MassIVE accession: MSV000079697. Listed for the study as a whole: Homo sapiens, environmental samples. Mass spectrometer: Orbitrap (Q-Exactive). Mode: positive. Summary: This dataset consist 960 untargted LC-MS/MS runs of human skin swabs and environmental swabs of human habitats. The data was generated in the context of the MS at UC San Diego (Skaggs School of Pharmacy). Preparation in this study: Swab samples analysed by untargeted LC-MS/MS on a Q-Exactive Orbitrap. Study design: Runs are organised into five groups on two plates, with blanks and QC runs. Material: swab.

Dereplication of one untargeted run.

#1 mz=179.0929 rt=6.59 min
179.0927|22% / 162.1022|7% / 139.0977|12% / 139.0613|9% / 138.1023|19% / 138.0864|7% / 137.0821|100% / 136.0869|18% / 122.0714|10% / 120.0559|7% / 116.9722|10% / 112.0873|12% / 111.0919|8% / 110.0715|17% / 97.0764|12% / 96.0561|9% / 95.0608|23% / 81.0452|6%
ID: The ion is C8H11N4O+.
Peak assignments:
  179.0927 = C8H11N4O+ precursor
  139.0613 = C5H7N4O+ (C3H4 lost)
  137.0821 = C6H9N4+ (C2H2O lost)
  136.0869 = C7H10N3+ (HNCO lost)
  122.0714 = C6H8N3+ (C2H3NO lost)
  120.0559 = C6H6N3+ (C2H5NO lost)
  112.0873 = C5H10N3+ (C3HNO lost)
  111.0919 = C6H11N2+ (C2N2O lost)
  110.0715 = C5H8N3+ (C3H3NO lost)
  97.0764 = C5H9N2+ (C3H2N2O lost)
  96.0561 = C4H6N3+ (C4H5NO lost)
  95.0608 = C5H7N2+ (C3H4N2O lost)
  81.0452 = C4H5N2+ (C4H6N2O lost)

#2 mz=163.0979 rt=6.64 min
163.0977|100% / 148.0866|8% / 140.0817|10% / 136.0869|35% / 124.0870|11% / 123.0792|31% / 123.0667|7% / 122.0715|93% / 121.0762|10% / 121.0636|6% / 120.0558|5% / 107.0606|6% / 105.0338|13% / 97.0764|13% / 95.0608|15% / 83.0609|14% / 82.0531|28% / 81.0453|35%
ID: The ion is C8H11N4+.
Peak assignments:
  163.0977 = C8H11N4+ precursor
  136.0869 = C7H10N3+ (HCN lost)
  124.0870 = C6H10N3+ (C2HN lost)
  123.0792 = C6H9N3+•
  123.0667 = C5H7N4+ (C3H4 lost)
  122.0715 = C6H8N3+ (C2H3N lost)
  121.0762 = C7H9N2+ (CH2N2 lost)
  120.0558 = C6H6N3+ (C2H5N lost)
  107.0606 = C6H7N2+ (C2H4N2 lost)
  97.0764 = C5H9N2+ (C3H2N2 lost)
  95.0608 = C5H7N2+ (C3H4N2 lost)
  83.0609 = C4H7N2+ (C4H4N2 lost)
  81.0453 = C4H5N2+ (C4H6N2 lost)

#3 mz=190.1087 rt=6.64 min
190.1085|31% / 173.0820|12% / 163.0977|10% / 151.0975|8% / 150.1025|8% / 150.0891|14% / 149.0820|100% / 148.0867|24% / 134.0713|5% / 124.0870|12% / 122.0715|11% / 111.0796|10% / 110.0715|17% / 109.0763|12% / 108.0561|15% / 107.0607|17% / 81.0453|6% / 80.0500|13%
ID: The ion is C9H12N5+.
Peak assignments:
  190.1085 = C9H12N5+ precursor
  173.0820 = C9H9N4+ (NH3 lost)
  163.0977 = C8H11N4+ (HCN lost)
  151.0975 = C7H11N4+ (C2HN lost)
  150.1025 = C8H12N3+ (CN2 lost)
  149.0820 = C7H9N4+ (C2H3N lost)
  148.0867 = C8H10N3+ (CH2N2 lost)
  134.0713 = C7H8N3+ (C2H4N2 lost)
  124.0870 = C6H10N3+ (C3H2N2 lost)
  122.0715 = C6H8N3+ (C3H4N2 lost)
  110.0715 = C5H8N3+ (C4H4N2 lost)
  109.0763 = C6H9N2+ (C3H3N3 lost)
  108.0561 = C5H6N3+ (C4H6N2 lost)
  107.0607 = C6H7N2+ (C3H5N3 lost)
  81.0453 = C4H5N2+
  80.0500 = C5H6N+

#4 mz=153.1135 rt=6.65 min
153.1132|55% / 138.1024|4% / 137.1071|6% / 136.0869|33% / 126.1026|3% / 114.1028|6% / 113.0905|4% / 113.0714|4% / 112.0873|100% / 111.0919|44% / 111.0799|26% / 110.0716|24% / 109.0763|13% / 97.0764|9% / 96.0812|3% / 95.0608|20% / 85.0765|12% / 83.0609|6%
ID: The ion is C7H13N4+.
Peak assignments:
  153.1132 = C7H13N4+ precursor
  136.0869 = C7H10N3+ (NH3 lost)
  114.1028 = C5H12N3+ (C2HN lost)
  112.0873 = C5H10N3+ (C2H3N lost)
  111.0919 = C6H11N2+ (CH2N2 lost)
  110.0716 = C5H8N3+ (C2H5N lost)
  109.0763 = C6H9N2+ (CH4N2 lost)
  97.0764 = C5H9N2+ (C2H4N2 lost)
  95.0608 = C5H7N2+ (C2H6N2 lost)
  85.0765 = C4H9N2+ (C3H4N2 lost)
  83.0609 = C4H7N2+ (C3H6N2 lost)

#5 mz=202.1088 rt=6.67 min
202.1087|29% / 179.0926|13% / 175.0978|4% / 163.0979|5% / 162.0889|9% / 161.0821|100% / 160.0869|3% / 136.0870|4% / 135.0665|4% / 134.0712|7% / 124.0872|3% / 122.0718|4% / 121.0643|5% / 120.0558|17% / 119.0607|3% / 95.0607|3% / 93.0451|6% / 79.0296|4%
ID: The ion is C10H12N5+.
Peak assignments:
  202.1087 = C10H12N5+ precursor
  163.0979 = C8H11N4+ (C2HN lost)
  161.0821 = C8H9N4+ (C2H3N lost)
  136.0870 = C7H10N3+ (C3H2N2 lost)
  134.0712 = C7H8N3+ (C3H4N2 lost)
  122.0718 = C6H8N3+ (C4H4N2 lost)
  120.0558 = C6H6N3+ (C4H6N2 lost)
  93.0451 = C5H5N2+
  79.0296 = C4H3N2+

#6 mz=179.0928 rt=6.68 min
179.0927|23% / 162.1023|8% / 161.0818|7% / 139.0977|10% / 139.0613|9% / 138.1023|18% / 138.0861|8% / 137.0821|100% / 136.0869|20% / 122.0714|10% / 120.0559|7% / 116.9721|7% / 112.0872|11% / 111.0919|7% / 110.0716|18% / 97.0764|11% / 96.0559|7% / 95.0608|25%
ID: The ion is C8H11N4O+.
Peak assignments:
  179.0927 = C8H11N4O+ precursor
  161.0818 = C8H9N4+ (H2O lost)
  139.0613 = C5H7N4O+ (C3H4 lost)
  137.0821 = C6H9N4+ (C2H2O lost)
  136.0869 = C7H10N3+ (HNCO lost)
  122.0714 = C6H8N3+ (C2H3NO lost)
  120.0559 = C6H6N3+ (C2H5NO lost)
  112.0872 = C5H10N3+ (C3HNO lost)
  111.0919 = C6H11N2+ (C2N2O lost)
  110.0716 = C5H8N3+ (C3H3NO lost)
  97.0764 = C5H9N2+ (C3H2N2O lost)
  96.0559 = C4H6N3+ (C4H5NO lost)
  95.0608 = C5H7N2+ (C3H4N2O lost)

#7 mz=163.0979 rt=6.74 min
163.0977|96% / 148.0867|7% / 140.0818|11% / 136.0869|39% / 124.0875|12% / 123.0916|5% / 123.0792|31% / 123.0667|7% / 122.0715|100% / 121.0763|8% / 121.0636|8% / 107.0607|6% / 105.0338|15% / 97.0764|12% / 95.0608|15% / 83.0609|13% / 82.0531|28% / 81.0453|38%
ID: The ion is C8H11N4+.
Peak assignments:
  163.0977 = C8H11N4+ precursor
  136.0869 = C7H10N3+ (HCN lost)
  124.0875 = C6H10N3+ (C2HN lost)
  123.0916 = C7H11N2+ (CN2 lost)
  123.0792 = C6H9N3+•
  123.0667 = C5H7N4+ (C3H4 lost)
  122.0715 = C6H8N3+ (C2H3N lost)
  121.0763 = C7H9N2+ (CH2N2 lost)
  107.0607 = C6H7N2+ (C2H4N2 lost)
  97.0764 = C5H9N2+ (C3H2N2 lost)
  95.0608 = C5H7N2+ (C3H4N2 lost)
  83.0609 = C4H7N2+ (C4H4N2 lost)
  81.0453 = C4H5N2+ (C4H6N2 lost)

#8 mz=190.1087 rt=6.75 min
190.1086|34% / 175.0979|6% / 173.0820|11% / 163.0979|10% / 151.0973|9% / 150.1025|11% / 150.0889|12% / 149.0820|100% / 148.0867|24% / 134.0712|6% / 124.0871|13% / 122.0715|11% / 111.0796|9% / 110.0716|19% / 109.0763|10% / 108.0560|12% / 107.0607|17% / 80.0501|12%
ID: The ion is C9H12N5+.
Peak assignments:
  190.1086 = C9H12N5+ precursor
  173.0820 = C9H9N4+ (NH3 lost)
  163.0979 = C8H11N4+ (HCN lost)
  151.0973 = C7H11N4+ (C2HN lost)
  150.1025 = C8H12N3+ (CN2 lost)
  149.0820 = C7H9N4+ (C2H3N lost)
  148.0867 = C8H10N3+ (CH2N2 lost)
  134.0712 = C7H8N3+ (C2H4N2 lost)
  124.0871 = C6H10N3+ (C3H2N2 lost)
  122.0715 = C6H8N3+ (C3H4N2 lost)
  110.0716 = C5H8N3+ (C4H4N2 lost)
  109.0763 = C6H9N2+ (C3H3N3 lost)
  108.0560 = C5H6N3+ (C4H6N2 lost)
  107.0607 = C6H7N2+ (C3H5N3 lost)
  80.0501 = C5H6N+

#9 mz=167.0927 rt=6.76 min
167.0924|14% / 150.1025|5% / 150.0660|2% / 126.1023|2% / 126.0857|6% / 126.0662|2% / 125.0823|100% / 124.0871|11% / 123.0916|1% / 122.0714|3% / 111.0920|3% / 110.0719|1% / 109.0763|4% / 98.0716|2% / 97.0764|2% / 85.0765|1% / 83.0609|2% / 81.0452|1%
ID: The ion is C7H11N4O+.
Peak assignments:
  167.0924 = C7H11N4O+ precursor
  125.0823 = C5H9N4+ (C2H2O lost)
  124.0871 = C6H10N3+ (HNCO lost)
  109.0763 = C6H9N2+ (CH2N2O lost)

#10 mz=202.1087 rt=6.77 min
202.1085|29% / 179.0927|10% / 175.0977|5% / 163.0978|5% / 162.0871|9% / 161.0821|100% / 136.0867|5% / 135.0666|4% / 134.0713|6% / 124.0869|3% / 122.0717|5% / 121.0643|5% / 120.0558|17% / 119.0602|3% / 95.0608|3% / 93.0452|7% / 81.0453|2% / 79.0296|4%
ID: The ion is C10H12N5+.
Peak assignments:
  202.1085 = C10H12N5+ precursor
  175.0977 = C9H11N4+ (HCN lost)
  163.0978 = C8H11N4+ (C2HN lost)
  161.0821 = C8H9N4+ (C2H3N lost)
  136.0867 = C7H10N3+ (C3H2N2 lost)
  134.0713 = C7H8N3+ (C3H4N2 lost)
  122.0717 = C6H8N3+ (C4H4N2 lost)
  120.0558 = C6H6N3+ (C4H6N2 lost)
  93.0452 = C5H5N2+

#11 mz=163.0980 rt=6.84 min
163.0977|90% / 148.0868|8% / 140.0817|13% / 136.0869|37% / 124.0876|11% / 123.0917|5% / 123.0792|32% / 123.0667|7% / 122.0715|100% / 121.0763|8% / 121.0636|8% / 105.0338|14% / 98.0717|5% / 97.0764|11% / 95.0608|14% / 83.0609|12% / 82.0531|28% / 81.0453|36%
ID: The ion is C8H11N4+.
Peak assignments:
  163.0977 = C8H11N4+ precursor
  136.0869 = C7H10N3+ (HCN lost)
  124.0876 = C6H10N3+ (C2HN lost)
  123.0917 = C7H11N2+ (CN2 lost)
  123.0792 = C6H9N3+•
  123.0667 = C5H7N4+ (C3H4 lost)
  122.0715 = C6H8N3+ (C2H3N lost)
  121.0763 = C7H9N2+ (CH2N2 lost)
  98.0717 = C4H8N3+ (C4H3N lost)
  97.0764 = C5H9N2+ (C3H2N2 lost)
  95.0608 = C5H7N2+ (C3H4N2 lost)
  83.0609 = C4H7N2+ (C4H4N2 lost)
  81.0453 = C4H5N2+ (C4H6N2 lost)

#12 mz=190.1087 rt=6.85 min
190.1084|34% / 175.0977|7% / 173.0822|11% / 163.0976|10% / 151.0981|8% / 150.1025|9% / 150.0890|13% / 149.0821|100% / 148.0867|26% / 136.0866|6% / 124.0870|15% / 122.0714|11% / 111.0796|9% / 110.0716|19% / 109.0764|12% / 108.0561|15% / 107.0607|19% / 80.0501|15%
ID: The ion is C9H12N5+.
Peak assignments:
  190.1084 = C9H12N5+ precursor
  173.0822 = C9H9N4+ (NH3 lost)
  163.0976 = C8H11N4+ (HCN lost)
  151.0981 = C7H11N4+ (C2HN lost)
  150.1025 = C8H12N3+ (CN2 lost)
  149.0821 = C7H9N4+ (C2H3N lost)
  148.0867 = C8H10N3+ (CH2N2 lost)
  136.0866 = C7H10N3+ (C2H2N2 lost)
  124.0870 = C6H10N3+ (C3H2N2 lost)
  122.0714 = C6H8N3+ (C3H4N2 lost)
  110.0716 = C5H8N3+ (C4H4N2 lost)
  109.0764 = C6H9N2+ (C3H3N3 lost)
  108.0561 = C5H6N3+ (C4H6N2 lost)
  107.0607 = C6H7N2+ (C3H5N3 lost)
  80.0501 = C5H6N+

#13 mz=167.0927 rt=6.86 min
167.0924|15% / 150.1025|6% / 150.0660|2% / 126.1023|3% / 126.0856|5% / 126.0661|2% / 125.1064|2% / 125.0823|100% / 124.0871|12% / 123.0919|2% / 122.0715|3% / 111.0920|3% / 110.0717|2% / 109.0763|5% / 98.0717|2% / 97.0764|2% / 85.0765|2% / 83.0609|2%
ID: Likely formula C7H10N4O ([M+H]+, ion C7H11N4O+). Likely class: Organonitrogen compounds.
Peak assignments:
  167.0924 = C7H11N4O+ precursor
  125.0823 = C5H9N4+ (C2H2O lost)
  124.0871 = C6H10N3+ (HNCO lost)
  109.0763 = C6H9N2+ (CH2N2O lost)
Possible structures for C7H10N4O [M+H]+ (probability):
  CC(=O)Nc1nc(C)nc(C)n1 (in silico): 0.06
  CC(=O)Nc1nnc(C)c(C)n1 (in silico): 0.05
  N-[6-(methylamino)pyrimidin-4-yl]acetamide, CNc1cc(NC(C)=O)ncn1: 0.04
  not listed: 0.85

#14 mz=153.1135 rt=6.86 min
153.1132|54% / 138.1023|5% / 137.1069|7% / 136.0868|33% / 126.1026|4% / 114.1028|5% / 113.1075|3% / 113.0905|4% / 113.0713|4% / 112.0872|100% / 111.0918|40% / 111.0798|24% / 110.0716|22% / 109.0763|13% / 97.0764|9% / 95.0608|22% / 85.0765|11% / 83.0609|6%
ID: The ion is C7H13N4+.
Peak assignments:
  153.1132 = C7H13N4+ precursor
  136.0868 = C7H10N3+ (NH3 lost)
  114.1028 = C5H12N3+ (C2HN lost)
  112.0872 = C5H10N3+ (C2H3N lost)
  111.0918 = C6H11N2+ (CH2N2 lost)
  110.0716 = C5H8N3+ (C2H5N lost)
  109.0763 = C6H9N2+ (CH4N2 lost)
  97.0764 = C5H9N2+ (C2H4N2 lost)
  95.0608 = C5H7N2+ (C2H6N2 lost)
  85.0765 = C4H9N2+ (C3H4N2 lost)
  83.0609 = C4H7N2+ (C3H6N2 lost)

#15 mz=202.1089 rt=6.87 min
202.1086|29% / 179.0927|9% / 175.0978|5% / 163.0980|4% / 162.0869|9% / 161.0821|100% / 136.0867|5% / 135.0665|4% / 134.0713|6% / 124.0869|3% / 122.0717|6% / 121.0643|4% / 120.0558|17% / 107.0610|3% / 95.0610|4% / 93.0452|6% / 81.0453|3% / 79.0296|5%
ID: The ion is C10H12N5+.
Peak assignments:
  202.1086 = C10H12N5+ precursor
  175.0978 = C9H11N4+ (HCN lost)
  163.0980 = C8H11N4+ (C2HN lost)
  161.0821 = C8H9N4+ (C2H3N lost)
  136.0867 = C7H10N3+ (C3H2N2 lost)
  135.0665 = C6H7N4+ (C4H5N lost)
  134.0713 = C7H8N3+ (C3H4N2 lost)
  122.0717 = C6H8N3+ (C4H4N2 lost)
  120.0558 = C6H6N3+ (C4H6N2 lost)
  93.0452 = C5H5N2+
  79.0296 = C4H3N2+

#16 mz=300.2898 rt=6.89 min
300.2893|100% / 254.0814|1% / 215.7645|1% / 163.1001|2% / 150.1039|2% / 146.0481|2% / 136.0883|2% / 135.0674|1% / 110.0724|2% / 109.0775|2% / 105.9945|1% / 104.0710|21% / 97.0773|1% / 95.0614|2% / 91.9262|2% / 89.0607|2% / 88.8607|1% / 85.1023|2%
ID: The ion is C18H38NO2+.
Peak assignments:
  300.2893 = C18H38NO2+ precursor
  104.0710 = C4H10NO2+
  85.1023 = C6H13+

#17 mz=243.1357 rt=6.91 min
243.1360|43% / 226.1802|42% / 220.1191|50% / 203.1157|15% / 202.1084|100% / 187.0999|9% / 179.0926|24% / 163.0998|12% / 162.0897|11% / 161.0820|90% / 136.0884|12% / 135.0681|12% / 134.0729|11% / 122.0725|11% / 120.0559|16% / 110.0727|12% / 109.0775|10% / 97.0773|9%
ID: The ion is C12H15N6+. Another ion of the same compound would help confirm this.
Peak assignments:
  243.1360 = C12H15N6+ precursor
  202.1084 = C10H12N5+ (C2H3N lost)
  162.0897 = C8H10N4+•
  161.0820 = C8H9N4+ (C4H6N2 lost)
  120.0559 = C6H6N3+

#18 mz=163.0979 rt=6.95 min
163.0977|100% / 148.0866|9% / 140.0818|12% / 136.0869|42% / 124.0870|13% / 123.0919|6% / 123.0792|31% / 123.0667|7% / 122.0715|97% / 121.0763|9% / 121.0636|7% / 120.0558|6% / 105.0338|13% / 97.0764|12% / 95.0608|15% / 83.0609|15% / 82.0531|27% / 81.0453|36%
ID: The ion is C8H11N4+.
Peak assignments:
  163.0977 = C8H11N4+ precursor
  136.0869 = C7H10N3+ (HCN lost)
  124.0870 = C6H10N3+ (C2HN lost)
  123.0919 = C7H11N2+ (CN2 lost)
  123.0792 = C6H9N3+•
  123.0667 = C5H7N4+ (C3H4 lost)
  122.0715 = C6H8N3+ (C2H3N lost)
  121.0763 = C7H9N2+ (CH2N2 lost)
  120.0558 = C6H6N3+ (C2H5N lost)
  97.0764 = C5H9N2+ (C3H2N2 lost)
  95.0608 = C5H7N2+ (C3H4N2 lost)
  83.0609 = C4H7N2+ (C4H4N2 lost)
  81.0453 = C4H5N2+ (C4H6N2 lost)

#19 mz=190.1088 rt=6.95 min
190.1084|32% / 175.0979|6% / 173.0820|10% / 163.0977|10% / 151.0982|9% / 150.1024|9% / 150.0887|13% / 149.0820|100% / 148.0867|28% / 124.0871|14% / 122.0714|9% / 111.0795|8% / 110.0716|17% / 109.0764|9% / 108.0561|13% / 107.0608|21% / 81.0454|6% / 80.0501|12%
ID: The ion is C9H12N5+.
Peak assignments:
  190.1084 = C9H12N5+ precursor
  173.0820 = C9H9N4+ (NH3 lost)
  163.0977 = C8H11N4+ (HCN lost)
  151.0982 = C7H11N4+ (C2HN lost)
  150.1024 = C8H12N3+ (CN2 lost)
  149.0820 = C7H9N4+ (C2H3N lost)
  148.0867 = C8H10N3+ (CH2N2 lost)
  124.0871 = C6H10N3+ (C3H2N2 lost)
  122.0714 = C6H8N3+ (C3H4N2 lost)
  110.0716 = C5H8N3+ (C4H4N2 lost)
  109.0764 = C6H9N2+ (C3H3N3 lost)
  108.0561 = C5H6N3+ (C4H6N2 lost)
  107.0608 = C6H7N2+ (C3H5N3 lost)
  81.0454 = C4H5N2+
  80.0501 = C5H6N+

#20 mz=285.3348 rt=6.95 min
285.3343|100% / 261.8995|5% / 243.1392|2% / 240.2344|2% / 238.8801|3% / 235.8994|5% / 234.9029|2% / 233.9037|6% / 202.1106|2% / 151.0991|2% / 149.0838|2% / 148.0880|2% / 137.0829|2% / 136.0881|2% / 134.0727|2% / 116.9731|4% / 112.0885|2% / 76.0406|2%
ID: No annotation.

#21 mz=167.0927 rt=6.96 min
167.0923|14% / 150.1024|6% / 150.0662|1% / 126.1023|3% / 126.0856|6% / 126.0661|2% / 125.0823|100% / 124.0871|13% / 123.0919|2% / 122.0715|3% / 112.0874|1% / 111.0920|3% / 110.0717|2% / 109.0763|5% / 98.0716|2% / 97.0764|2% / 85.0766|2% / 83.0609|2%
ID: The ion is C7H11N4O+.
Peak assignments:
  167.0923 = C7H11N4O+ precursor
  125.0823 = C5H9N4+ (C2H2O lost)
  124.0871 = C6H10N3+ (HNCO lost)
  109.0763 = C6H9N2+ (CH2N2O lost)

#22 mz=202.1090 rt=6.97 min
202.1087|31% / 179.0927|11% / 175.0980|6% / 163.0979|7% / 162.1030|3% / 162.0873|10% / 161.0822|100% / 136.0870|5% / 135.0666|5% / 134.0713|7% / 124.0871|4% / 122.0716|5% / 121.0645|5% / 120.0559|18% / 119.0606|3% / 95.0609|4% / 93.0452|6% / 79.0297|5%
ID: The ion is C10H12N5+.
Peak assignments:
  202.1087 = C10H12N5+ precursor
  175.0980 = C9H11N4+ (HCN lost)
  163.0979 = C8H11N4+ (C2HN lost)
  161.0822 = C8H9N4+ (C2H3N lost)
  136.0870 = C7H10N3+ (C3H2N2 lost)
  135.0666 = C6H7N4+ (C4H5N lost)
  134.0713 = C7H8N3+ (C3H4N2 lost)
  122.0716 = C6H8N3+ (C4H4N2 lost)
  120.0559 = C6H6N3+ (C4H6N2 lost)
  95.0609 = C5H7N2+
  93.0452 = C5H5N2+
  79.0297 = C4H3N2+

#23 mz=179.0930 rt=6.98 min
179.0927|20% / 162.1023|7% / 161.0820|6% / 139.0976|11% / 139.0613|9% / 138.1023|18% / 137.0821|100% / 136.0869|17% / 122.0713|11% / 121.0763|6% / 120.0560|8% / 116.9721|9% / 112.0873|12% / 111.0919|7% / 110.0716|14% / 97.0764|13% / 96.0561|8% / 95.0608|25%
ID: The ion is C8H11N4O+.
Peak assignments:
  179.0927 = C8H11N4O+ precursor
  161.0820 = C8H9N4+ (H2O lost)
  139.0613 = C5H7N4O+ (C3H4 lost)
  137.0821 = C6H9N4+ (C2H2O lost)
  136.0869 = C7H10N3+ (HNCO lost)
  122.0713 = C6H8N3+ (C2H3NO lost)
  121.0763 = C7H9N2+ (CH2N2O lost)
  120.0560 = C6H6N3+ (C2H5NO lost)
  112.0873 = C5H10N3+ (C3HNO lost)
  111.0919 = C6H11N2+ (C2N2O lost)
  110.0716 = C5H8N3+ (C3H3NO lost)
  97.0764 = C5H9N2+ (C3H2N2O lost)
  96.0561 = C4H6N3+ (C4H5NO lost)
  95.0608 = C5H7N2+ (C3H4N2O lost)

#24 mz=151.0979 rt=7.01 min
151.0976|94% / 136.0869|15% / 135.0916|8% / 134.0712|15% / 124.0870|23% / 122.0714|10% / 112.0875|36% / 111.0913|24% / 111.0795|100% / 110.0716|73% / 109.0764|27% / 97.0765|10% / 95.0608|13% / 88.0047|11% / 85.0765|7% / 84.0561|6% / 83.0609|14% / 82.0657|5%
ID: The ion is C7H11N4+. May be an in-source fragment.
Peak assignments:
  151.0976 = C7H11N4+ precursor
  134.0712 = C7H8N3+ (NH3 lost)
  124.0870 = C6H10N3+ (HCN lost)
  122.0714 = C6H8N3+ (CH3N lost)
  112.0875 = C5H10N3+ (C2HN lost)
  111.0913 = C6H11N2+ (CN2 lost)
  110.0716 = C5H8N3+ (C2H3N lost)
  109.0764 = C6H9N2+ (CH2N2 lost)
  97.0765 = C5H9N2+ (C2H2N2 lost)
  95.0608 = C5H7N2+ (C2H4N2 lost)
  85.0765 = C4H9N2+ (C3H2N2 lost)
  84.0561 = C3H6N3+ (C4H5N lost)
  83.0609 = C4H7N2+ (C3H4N2 lost)
  82.0657 = C5H8N+ (C2H3N3 lost)

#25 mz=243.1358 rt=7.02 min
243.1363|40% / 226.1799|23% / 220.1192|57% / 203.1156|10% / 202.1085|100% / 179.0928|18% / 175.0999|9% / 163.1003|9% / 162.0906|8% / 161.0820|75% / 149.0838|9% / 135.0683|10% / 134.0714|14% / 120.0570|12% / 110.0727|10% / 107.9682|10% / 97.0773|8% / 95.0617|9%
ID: The ion is C12H15N6+. Another ion of the same compound would help confirm this.
Peak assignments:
  243.1363 = C12H15N6+ precursor
  202.1085 = C10H12N5+ (C2H3N lost)
  161.0820 = C8H9N4+ (C4H6N2 lost)
  134.0714 = C7H8N3+

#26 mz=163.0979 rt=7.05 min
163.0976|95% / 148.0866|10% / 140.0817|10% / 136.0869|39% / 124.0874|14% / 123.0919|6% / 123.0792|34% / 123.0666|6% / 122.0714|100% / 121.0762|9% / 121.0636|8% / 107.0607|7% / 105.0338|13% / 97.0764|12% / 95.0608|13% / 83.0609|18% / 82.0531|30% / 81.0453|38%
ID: The ion is C8H11N4+.
Peak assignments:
  163.0976 = C8H11N4+ precursor
  136.0869 = C7H10N3+ (HCN lost)
  124.0874 = C6H10N3+ (C2HN lost)
  123.0919 = C7H11N2+ (CN2 lost)
  123.0792 = C6H9N3+•
  123.0666 = C5H7N4+ (C3H4 lost)
  122.0714 = C6H8N3+ (C2H3N lost)
  121.0762 = C7H9N2+ (CH2N2 lost)
  107.0607 = C6H7N2+ (C2H4N2 lost)
  97.0764 = C5H9N2+ (C3H2N2 lost)
  95.0608 = C5H7N2+ (C3H4N2 lost)
  83.0609 = C4H7N2+ (C4H4N2 lost)
  81.0453 = C4H5N2+ (C4H6N2 lost)

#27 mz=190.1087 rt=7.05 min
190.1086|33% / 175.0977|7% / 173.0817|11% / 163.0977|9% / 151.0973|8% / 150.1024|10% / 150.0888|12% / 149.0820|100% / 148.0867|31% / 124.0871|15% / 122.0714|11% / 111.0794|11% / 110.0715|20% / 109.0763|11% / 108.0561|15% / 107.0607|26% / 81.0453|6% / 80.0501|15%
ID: The ion is C9H12N5+.
Peak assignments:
  190.1086 = C9H12N5+ precursor
  173.0817 = C9H9N4+ (NH3 lost)
  163.0977 = C8H11N4+ (HCN lost)
  151.0973 = C7H11N4+ (C2HN lost)
  150.1024 = C8H12N3+ (CN2 lost)
  149.0820 = C7H9N4+ (C2H3N lost)
  148.0867 = C8H10N3+ (CH2N2 lost)
  124.0871 = C6H10N3+ (C3H2N2 lost)
  122.0714 = C6H8N3+ (C3H4N2 lost)
  110.0715 = C5H8N3+ (C4H4N2 lost)
  109.0763 = C6H9N2+ (C3H3N3 lost)
  108.0561 = C5H6N3+ (C4H6N2 lost)
  107.0607 = C6H7N2+ (C3H5N3 lost)
  81.0453 = C4H5N2+
  80.0501 = C5H6N+

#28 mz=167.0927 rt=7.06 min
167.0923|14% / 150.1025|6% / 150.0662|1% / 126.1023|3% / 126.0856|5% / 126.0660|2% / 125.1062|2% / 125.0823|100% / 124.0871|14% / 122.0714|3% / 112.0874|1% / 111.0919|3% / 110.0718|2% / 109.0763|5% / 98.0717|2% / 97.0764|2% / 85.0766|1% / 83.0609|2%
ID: Likely formula C7H10N4O ([M+H]+, ion C7H11N4O+). Likely class: Organonitrogen compounds.
Peak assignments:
  167.0923 = C7H11N4O+ precursor
  125.0823 = C5H9N4+ (C2H2O lost)
  124.0871 = C6H10N3+ (HNCO lost)
  109.0763 = C6H9N2+ (CH2N2O lost)
Possible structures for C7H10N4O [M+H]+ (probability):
  CC(=O)Nc1nc(C)nc(C)n1 (in silico): 0.06
  CC(=O)Nc1nnc(C)c(C)n1 (in silico): 0.05
  N-[6-(methylamino)pyrimidin-4-yl]acetamide, CNc1cc(NC(C)=O)ncn1: 0.04
  not listed: 0.85

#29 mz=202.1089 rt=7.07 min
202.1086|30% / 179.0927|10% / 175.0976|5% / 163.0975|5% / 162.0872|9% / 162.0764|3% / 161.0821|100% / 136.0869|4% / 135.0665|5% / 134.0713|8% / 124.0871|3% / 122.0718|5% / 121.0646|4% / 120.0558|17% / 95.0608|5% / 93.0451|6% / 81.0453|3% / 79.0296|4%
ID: The ion is C10H12N5+.
Peak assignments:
  202.1086 = C10H12N5+ precursor
  175.0976 = C9H11N4+ (HCN lost)
  163.0975 = C8H11N4+ (C2HN lost)
  161.0821 = C8H9N4+ (C2H3N lost)
  136.0869 = C7H10N3+ (C3H2N2 lost)
  135.0665 = C6H7N4+ (C4H5N lost)
  134.0713 = C7H8N3+ (C3H4N2 lost)
  122.0718 = C6H8N3+ (C4H4N2 lost)
  120.0558 = C6H6N3+ (C4H6N2 lost)
  95.0608 = C5H7N2+
  93.0451 = C5H5N2+
  79.0296 = C4H3N2+
